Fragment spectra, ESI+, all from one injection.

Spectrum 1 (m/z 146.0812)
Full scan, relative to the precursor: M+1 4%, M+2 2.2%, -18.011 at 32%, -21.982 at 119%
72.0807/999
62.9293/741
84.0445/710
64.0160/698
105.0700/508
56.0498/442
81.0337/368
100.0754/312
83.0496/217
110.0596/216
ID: Ion formula C6H12NO3+; adduct and structure open. RT 761 s. Collision energy 53.
Ranked candidates: 8% 4-amino-5-oxohexanoic acid, CC(=O)C(N)CCC(=O)O as [M+H]+; 4% Fucosamine, CC1OC(O)C(N)C(O)C1O as [M+H-H2O]+; 88% not listed
Peak formulas, by exact mass: m/z 56.0498 C3H6N+ (C3H6O3 lost); m/z 72.0807 C4H10N+ (C2H2O3 lost); m/z 81.0337 C5H5O+ (CH7NO2 lost); m/z 83.0496 C5H7O+ (CH5NO2 lost); m/z 84.0445 C4H6NO+ (C2H6O2 lost); m/z 100.0754 C5H10NO+ (CH2O2 lost); m/z 110.0596 C6H8NO+ (2 H2O lost)

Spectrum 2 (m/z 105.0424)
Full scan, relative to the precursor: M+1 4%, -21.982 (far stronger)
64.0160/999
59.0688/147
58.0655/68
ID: Ion formula C4H6N2Na+; adduct and structure open. Another ion of the same compound would help confirm this. RT 754 s. Collision energy 53.
Peak formulas, by exact mass: m/z 64.0160 C2H3NNa+ (C2H3N lost)

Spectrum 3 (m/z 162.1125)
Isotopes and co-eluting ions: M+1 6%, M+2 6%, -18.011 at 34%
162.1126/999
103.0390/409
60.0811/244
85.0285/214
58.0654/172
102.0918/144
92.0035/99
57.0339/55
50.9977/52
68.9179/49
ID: Ion formula C7H16NO3+; adduct and structure open. RT 761 s. Collision energy 53.
Peak formulas, by exact mass: m/z 57.0339 C3H5O+; m/z 58.0654 C3H8N+; m/z 60.0811 C3H10N+; m/z 85.0285 C4H5O2+ (C3H11NO lost); m/z 102.0918 C5H12NO+ (C2H4O2 lost); m/z 103.0390 C4H7O3+ (C3H9N lost); m/z 162.1126 C7H16NO3+ (precursor)

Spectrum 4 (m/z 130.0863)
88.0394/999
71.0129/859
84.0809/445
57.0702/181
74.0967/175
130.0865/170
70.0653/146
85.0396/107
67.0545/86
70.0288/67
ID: Likely formula C6H11NO2 ([M+H]+, ion C6H12NO2+). RT 751 s. Collision energy 53.
Ranked candidates for C6H11NO2 [M+H]+: 9% CC(C)NC(=O)C=CO (in silico); 3% 3-propoxyprop-2-enamide, CCCOC=CC(N)=O; 3% 3-hydroxy-N-propylprop-2-enamide, CCCNC(=O)C=CO; 85% not listed
Peak formulas, by exact mass: m/z 57.0702 C4H9+ (C2H3NO2 lost); m/z 67.0545 C5H7+ (CH5NO2 lost); m/z 70.0288 C3H4NO+ (C3H8O lost); m/z 70.0653 C4H8N+ (C2H4O2 lost); m/z 71.0129 C3H3O2+ (C3H9N lost); m/z 74.0967 C4H12N+ (C2O2 lost); m/z 84.0809 C5H10N+ (CH2O2 lost); m/z 88.0394 C3H6NO2+ (C3H6 lost); m/z 130.0865 C6H12NO2+ (precursor)

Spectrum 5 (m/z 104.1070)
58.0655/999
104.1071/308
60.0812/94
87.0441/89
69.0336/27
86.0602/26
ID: Ion formula C5H14NO+; adduct and structure open. RT 751 s. Collision energy 53.
Peak formulas, by exact mass: m/z 58.0655 C3H8N+ (C2H6O lost); m/z 60.0812 C3H10N+ (C2H4O lost); m/z 104.1071 C5H14NO+ (precursor)

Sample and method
MS platform: Thermo Q Exactive Orbitrap
Sample: run type: pooled QC; material: Duodenum; chromatography: HILIC; Merck SeQuant ZIC-HILIC (150 x 2.1 mm, 5 µm); sample source: Quality Control; treatment group: Quality Control
Dataset: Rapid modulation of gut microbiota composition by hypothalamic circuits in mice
